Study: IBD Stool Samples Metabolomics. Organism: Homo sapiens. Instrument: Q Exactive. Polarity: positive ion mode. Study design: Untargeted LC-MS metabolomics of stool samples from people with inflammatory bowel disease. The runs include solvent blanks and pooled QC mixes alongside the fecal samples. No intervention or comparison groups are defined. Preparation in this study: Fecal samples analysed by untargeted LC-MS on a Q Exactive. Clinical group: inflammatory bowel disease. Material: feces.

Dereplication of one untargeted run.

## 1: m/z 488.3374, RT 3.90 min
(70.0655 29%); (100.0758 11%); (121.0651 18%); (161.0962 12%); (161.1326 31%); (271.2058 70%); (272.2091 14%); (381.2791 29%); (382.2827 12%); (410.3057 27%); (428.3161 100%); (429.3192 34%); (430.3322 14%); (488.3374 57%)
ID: Peaks explained: 428.3161 C27H42NO3+, 271.2058 C19H27O+, 161.1326 C12H17+, 70.0655 C4H8N+. C29H46NO5+; most likely C29H45NO5 as [M+H]+. No structure assigned. Confidence 0.95.

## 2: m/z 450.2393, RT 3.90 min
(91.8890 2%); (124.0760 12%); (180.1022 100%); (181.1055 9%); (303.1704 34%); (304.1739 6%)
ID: Ion C26H32N3O4+; neutral C26H31N3O4, RDBE 13; structure open.

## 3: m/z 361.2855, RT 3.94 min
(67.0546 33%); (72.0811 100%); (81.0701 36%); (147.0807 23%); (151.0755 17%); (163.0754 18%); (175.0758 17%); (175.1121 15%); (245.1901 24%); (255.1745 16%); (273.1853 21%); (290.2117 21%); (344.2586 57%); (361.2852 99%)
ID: Fragments: 344.2586 C22H34NO2+, 81.0701 C6H9+, 72.0811 C4H10N+, 67.0546 C5H7+. Ion formula probably C22H37N2O2+. Confidence 0.52.

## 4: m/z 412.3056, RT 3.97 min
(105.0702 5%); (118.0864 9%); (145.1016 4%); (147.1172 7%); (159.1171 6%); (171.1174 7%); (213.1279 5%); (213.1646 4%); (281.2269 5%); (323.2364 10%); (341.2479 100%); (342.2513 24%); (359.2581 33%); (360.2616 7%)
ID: Fragment formulas: 359.2581 C23H35O3+, 341.2479 C23H33O2+, 281.2269 C21H29+, 171.1174 C13H15+, 159.1171 C12H15+, 147.1172 C11H15+. The ion is C23H42NO5+. Confidence 1.00.

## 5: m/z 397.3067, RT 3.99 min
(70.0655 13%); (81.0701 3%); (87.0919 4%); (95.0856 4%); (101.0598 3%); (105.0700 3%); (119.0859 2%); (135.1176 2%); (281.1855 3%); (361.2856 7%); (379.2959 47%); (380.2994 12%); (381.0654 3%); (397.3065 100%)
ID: Fragment formulas: 379.2959 C22H39N2O3+, 70.0655 C4H8N+. C22H41N2O4+; most likely C22H40N2O4 as [M+H]+. No structure assigned. Confidence 0.84.

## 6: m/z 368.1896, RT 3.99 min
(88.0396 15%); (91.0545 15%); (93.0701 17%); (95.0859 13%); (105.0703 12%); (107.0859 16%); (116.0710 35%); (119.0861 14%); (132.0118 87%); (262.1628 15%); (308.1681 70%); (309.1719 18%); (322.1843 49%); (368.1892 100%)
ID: Fragment formulas: 322.1843 C18H28NO2S+, 308.1681 C17H26NO2S+, 132.0118 C4H6NO2S+, 116.0710 C5H10NO2+, 107.0859 C8H11+, 93.0701 C7H9+. C19H30NO4S+; most likely C19H29NO4S as [M+H]+. No structure assigned. Confidence 0.90.

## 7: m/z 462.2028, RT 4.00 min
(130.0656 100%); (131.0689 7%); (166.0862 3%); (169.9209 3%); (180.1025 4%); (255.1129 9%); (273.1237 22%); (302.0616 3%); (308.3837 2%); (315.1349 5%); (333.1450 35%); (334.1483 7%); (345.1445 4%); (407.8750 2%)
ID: The ion is C26H28N3O5+. Confidence 0.99.

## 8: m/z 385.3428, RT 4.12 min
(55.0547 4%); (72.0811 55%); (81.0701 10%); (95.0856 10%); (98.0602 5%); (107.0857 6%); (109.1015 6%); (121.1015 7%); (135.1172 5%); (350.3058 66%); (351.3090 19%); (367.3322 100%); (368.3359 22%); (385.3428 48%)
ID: Fragment formulas: 367.3322 C22H43N2O2+, 350.3058 C22H40NO2+, 121.1015 C9H13+, 95.0856 C7H11+, 81.0701 C6H9+, 72.0811 C4H10N+. C22H45N2O3+; most likely C22H44N2O3 as [M+H]+. No structure assigned. Confidence 0.97.

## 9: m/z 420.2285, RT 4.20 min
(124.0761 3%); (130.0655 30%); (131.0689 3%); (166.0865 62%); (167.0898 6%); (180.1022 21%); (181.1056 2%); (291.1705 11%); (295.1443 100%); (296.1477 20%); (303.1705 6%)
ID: Main product ions: 295.1443 C18H19N2O2+, 166.0865 C9H12NO2+, 130.0655 C9H8N+. Ion formula probably C25H30N3O3+. Confidence 0.61.

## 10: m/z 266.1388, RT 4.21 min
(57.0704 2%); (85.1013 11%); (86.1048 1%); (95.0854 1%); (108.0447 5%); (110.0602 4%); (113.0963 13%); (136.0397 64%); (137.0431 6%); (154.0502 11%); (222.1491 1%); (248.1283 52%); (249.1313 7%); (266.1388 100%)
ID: Main product ions: 248.1283 C14H18NO3+, 154.0502 C7H8NO3+, 136.0397 C7H6NO2+, 113.0963 C7H13O+, 108.0447 C6H6NO+, 85.1013 C6H13+. The ion is C14H20NO4+. Likely class: Benzene and substituted derivatives. Confidence 1.00.

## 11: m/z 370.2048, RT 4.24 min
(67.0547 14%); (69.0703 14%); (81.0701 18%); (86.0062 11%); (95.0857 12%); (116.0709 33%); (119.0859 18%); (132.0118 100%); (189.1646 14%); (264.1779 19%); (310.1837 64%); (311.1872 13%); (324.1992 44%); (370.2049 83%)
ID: Assigned ions: 324.1992 C18H30NO2S+, 310.1837 C17H28NO2S+, 264.1779 C16H26NS+, 132.0118 C4H6NO2S+, 116.0709 C5H10NO2+, 81.0701 C6H9+. C19H32NO4S+; most likely C19H31NO4S as [M+H]+. No structure assigned. Confidence 0.88.

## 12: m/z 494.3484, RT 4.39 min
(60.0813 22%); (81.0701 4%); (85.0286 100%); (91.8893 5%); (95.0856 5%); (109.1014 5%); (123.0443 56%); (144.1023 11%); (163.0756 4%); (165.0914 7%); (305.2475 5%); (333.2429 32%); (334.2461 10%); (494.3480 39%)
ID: Assigned ions: 123.0443 C7H7O2+, 85.0286 C4H5O2+. [M+H]+ of CAR 21:4;O2, C28H47NO6 (rule-based lipid annotation). The places of the oxygens and of any double bond are not determined.

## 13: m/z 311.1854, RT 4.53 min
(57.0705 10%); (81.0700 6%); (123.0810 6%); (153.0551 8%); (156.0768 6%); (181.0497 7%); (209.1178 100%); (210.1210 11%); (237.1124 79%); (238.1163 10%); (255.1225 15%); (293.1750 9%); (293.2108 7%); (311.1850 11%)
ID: Fragments: 237.1124 C13H17O4+, 209.1178 C12H17O3+. Ion formula probably C17H27O5+. Confidence 0.83.

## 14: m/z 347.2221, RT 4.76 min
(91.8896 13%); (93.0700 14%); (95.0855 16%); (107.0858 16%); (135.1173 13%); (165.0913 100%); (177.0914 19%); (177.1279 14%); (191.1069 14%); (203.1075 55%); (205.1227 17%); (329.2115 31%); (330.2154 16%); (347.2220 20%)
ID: Peaks explained: 329.2115 C21H29O3+, 203.1075 C13H15O2+, 177.0914 C11H13O2+, 165.0913 C10H13O2+. C21H31O4+; most likely C21H30O4 as [M+H]+. No structure assigned. Confidence 0.93.
Candidates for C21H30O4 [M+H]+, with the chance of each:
- Cc1c(C)c2c(c(C)c1O)C=CC(C)(CCCC(C)CCC(=O)O)O2 (in silico), p=13%
- not listed, p=87%

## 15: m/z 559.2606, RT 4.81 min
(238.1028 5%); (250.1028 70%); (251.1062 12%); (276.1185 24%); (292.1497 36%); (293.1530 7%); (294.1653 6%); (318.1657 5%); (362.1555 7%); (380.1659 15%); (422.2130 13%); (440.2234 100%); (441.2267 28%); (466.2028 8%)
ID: Main product ions: 294.1653 C20H21FN+, 292.1497 C20H19FN+, 276.1185 C19H15FN+, 250.1028 C17H13FN+. C33H36FN2O5+; most likely C33H35FN2O5 as [M+H]+. No structure assigned. Confidence 1.00.

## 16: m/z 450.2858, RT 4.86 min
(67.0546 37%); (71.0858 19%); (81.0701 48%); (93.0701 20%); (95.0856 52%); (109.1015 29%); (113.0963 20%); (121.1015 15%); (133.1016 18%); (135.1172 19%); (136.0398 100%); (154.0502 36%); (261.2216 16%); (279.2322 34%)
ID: Assigned ions: 136.0398 C7H6NO2+, 95.0856 C7H11+, 81.0701 C6H9+. The ion is C25H40NO6+. Confidence 1.00.

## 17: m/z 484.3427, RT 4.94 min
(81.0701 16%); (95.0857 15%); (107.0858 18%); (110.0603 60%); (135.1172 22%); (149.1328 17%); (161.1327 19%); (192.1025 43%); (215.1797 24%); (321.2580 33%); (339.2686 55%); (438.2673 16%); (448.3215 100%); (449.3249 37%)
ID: Fragments: 448.3215 C30H42NO2+, 339.2686 C24H35O+, 110.0603 C6H8NO+. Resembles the [M+H]+ spectrum of Phe-DCA (CC(CCC(=O)NC(Cc1ccccc1)C(=O)O)C1CCC2C3CCC4CC(O)CCC4(C)C3CC(O)C12C, m/z 540.3684); the precursor differs by -C3H4O. Formula C30H45NO4, [M+H]+. The link is tentative.

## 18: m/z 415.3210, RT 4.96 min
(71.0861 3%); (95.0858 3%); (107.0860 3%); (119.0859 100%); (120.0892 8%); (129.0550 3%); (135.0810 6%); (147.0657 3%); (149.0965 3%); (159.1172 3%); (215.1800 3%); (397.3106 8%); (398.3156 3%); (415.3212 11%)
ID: Main product ions: 397.3106 C27H41O2+, 135.0810 C9H11O+, 119.0859 C9H11+. The ion is C27H43O3+. Confidence 1.00.

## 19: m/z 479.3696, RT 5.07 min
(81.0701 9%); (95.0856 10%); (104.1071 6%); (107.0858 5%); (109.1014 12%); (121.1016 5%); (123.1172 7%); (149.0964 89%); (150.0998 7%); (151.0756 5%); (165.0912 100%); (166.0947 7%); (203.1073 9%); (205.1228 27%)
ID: Level 4: C24H51N2O7+.

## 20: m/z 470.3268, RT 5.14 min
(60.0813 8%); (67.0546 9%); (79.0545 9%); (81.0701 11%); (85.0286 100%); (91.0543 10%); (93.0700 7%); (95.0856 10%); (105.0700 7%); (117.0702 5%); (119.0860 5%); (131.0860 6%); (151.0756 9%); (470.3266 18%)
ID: Peaks explained: 95.0856 C7H11+, 85.0286 C4H5O2+, 81.0701 C6H9+. The ion is C29H44NO4+. Likely class: Fatty Acyls. Confidence 0.99.

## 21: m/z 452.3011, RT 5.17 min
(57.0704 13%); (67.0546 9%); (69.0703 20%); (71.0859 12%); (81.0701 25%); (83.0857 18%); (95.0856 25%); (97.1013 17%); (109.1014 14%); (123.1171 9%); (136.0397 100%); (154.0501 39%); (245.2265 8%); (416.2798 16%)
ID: Fragments: 154.0501 C7H8NO3+, 136.0397 C7H6NO2+, 81.0701 C6H9+. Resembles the [M+H]+ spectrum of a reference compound (CC(CCC(=O)O)C1CCC2C3C(O)CC4CC(Nc5c(O)cccc5C(=O)O)CCC4(C)C3CCC12C, m/z 528.3320); the precursor differs by -C6H4. Likely C25H41NO6, observed as [M+H]+. The formula is firmer than the structure.

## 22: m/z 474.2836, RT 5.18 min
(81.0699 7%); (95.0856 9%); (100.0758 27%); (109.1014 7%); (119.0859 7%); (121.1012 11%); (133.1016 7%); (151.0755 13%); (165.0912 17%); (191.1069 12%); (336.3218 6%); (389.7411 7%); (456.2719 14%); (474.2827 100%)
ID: C25H41NNaO6+; most likely C25H41NO6 as [M+Na]+. No structure assigned. This ion alone may not settle the call. Confidence 0.93.

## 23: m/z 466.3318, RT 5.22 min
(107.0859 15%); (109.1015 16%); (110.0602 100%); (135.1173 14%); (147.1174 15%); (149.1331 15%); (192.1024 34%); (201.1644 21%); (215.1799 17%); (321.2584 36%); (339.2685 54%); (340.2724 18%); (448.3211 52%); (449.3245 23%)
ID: Main product ions: 448.3211 C30H42NO2+, 339.2685 C24H35O+, 321.2584 C24H33+, 201.1644 C15H21+, 192.1024 C11H14NO2+, 110.0602 C6H8NO+. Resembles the [M+H-H2O]+ spectrum of Phe-DCA (CC(CCC(=O)NC(Cc1ccccc1)C(=O)O)C1CCC2C3CCC4CC(O)CCC4(C)C3CC(O)C12C, m/z 522.3578); the precursor differs by -C3H4O. That gives C30H44NO3+. The scaffold is a hypothesis.

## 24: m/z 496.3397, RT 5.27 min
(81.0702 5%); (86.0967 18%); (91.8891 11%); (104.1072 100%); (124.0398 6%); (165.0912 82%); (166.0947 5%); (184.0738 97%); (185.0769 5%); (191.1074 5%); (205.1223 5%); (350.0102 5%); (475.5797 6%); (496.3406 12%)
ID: Peaks explained: 184.0738 C5H15NO4P+, 104.1072 C5H14NO+. lysophosphatidylcholine; LPC 16:0; C24H50NO7P; [M+H]+. The spectrum gives chain length, not branching or attachment site.

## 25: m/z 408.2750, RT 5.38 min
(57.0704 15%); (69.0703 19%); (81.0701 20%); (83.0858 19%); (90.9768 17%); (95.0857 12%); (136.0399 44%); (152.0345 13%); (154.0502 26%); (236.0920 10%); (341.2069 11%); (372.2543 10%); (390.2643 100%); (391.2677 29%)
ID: Assigned ions: 390.2643 C23H36NO4+, 154.0502 C7H8NO3+, 136.0399 C7H6NO2+. The ion is C23H38NO5+. Confidence 1.00.

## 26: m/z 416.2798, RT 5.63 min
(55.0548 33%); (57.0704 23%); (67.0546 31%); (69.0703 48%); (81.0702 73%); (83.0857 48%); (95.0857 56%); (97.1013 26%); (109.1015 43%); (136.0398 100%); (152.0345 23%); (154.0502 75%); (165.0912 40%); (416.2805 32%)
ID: Peaks explained: 154.0502 C7H8NO3+, 136.0398 C7H6NO2+. C25H38NO4+; most likely C25H37NO4 as [M+H]+. No structure assigned. Likely class: Benzene and substituted derivatives. Confidence 0.86.

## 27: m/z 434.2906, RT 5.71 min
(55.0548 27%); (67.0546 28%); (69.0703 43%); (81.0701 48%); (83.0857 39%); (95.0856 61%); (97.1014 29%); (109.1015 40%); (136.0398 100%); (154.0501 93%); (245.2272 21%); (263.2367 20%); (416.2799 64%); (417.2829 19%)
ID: The ion is C25H40NO5+. Likely class: Benzene and substituted derivatives. Confidence 1.00.

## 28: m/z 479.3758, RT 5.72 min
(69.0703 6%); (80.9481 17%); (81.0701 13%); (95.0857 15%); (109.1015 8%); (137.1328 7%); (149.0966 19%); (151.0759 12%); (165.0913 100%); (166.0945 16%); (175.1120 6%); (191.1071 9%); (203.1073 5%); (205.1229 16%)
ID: Assigned ions: 205.1229 C13H17O2+, 165.0913 C10H13O2+, 149.0966 C10H13O+. C29H51O5+; most likely C29H50O5 as [M+H]+. No structure assigned. Likely class: Prenol lipids. Confidence 0.94.
Candidates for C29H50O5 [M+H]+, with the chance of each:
- Cc1c(C)c2c(c(C)c1O)CCC(C)(CCCC(C)CCCC(C)(O)CCC(O)C(C)(C)O)O2, p=30%
- CCC(O)C(O)CCC(C)(O)CCCC(C)CCCC1(C)CCc2c(C)c(O)c(C)c(C)c2O1, p=7%
- Cc1c(C)c2c(c(C)c1O)CCC(C)(CCCC(CO)CCCC(CO)CCCC(C)CO)O2, p=5%
- not listed, p=58%

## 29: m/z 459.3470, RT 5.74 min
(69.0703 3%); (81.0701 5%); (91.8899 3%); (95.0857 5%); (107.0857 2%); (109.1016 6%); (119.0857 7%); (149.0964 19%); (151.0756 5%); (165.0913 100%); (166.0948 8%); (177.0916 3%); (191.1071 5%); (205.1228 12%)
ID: Main product ions: 165.0913 C10H13O2+, 149.0964 C10H13O+. The ion is C29H47O4+. Confidence 1.00.

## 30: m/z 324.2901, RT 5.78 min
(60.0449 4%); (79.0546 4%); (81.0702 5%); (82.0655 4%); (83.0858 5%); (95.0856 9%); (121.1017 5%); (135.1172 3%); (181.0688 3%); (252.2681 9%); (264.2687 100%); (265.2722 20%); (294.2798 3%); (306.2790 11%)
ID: Peaks explained: 306.2790 C20H36NO+, 264.2687 C18H34N+, 95.0856 C7H11+. The ion is C20H38NO2+. Confidence 1.00.

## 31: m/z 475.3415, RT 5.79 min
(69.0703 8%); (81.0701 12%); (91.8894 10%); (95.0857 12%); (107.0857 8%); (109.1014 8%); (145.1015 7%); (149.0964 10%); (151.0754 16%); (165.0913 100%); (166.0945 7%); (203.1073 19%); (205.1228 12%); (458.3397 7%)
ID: Main product ions: 203.1073 C13H15O2+, 165.0913 C10H13O2+, 151.0754 C9H11O2+. The ion is C29H47O5+. Likely class: Prenol lipids. Confidence 0.96.

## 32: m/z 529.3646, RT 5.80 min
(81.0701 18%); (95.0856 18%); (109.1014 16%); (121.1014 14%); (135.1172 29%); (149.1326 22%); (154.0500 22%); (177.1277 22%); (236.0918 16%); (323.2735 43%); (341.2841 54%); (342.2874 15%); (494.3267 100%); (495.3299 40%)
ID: C31H49N2O5+; most likely C31H45NO5 as [M+NH4]+. No structure assigned. Confidence 0.92.
Candidates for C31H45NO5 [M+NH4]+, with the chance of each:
- CC(CCC(=O)Nc1ccc(O)c(C(=O)O)c1)C1CCC2C3CCC4CC(O)CCC4(C)C3CCC12C (in silico), p=15%
- CC(CCC(=O)Nc1ccc(O)c(C(=O)O)c1)C1CCC2C3C(O)CC4CCCCC4(C)C3CCC12C, p=6%
- not listed, p=79%

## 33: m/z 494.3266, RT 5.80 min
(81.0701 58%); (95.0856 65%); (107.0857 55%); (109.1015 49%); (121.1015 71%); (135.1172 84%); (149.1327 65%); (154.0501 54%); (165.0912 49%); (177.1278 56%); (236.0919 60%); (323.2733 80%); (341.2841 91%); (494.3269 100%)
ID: Main product ions: 341.2841 C24H37O+, 135.1172 C10H15+. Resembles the [M+H]+ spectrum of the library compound (CC(CCC(=O)O)C1CCC2C3CCC4CC(Nc5cc(C(=O)O)ccc5O)CCC4(C)C3CCC12C, m/z 512.3370); the precursor differs by -H2O. Ion formula C31H44NO4+. Treat the relationship as a lead only. May be an in-source fragment of 32.
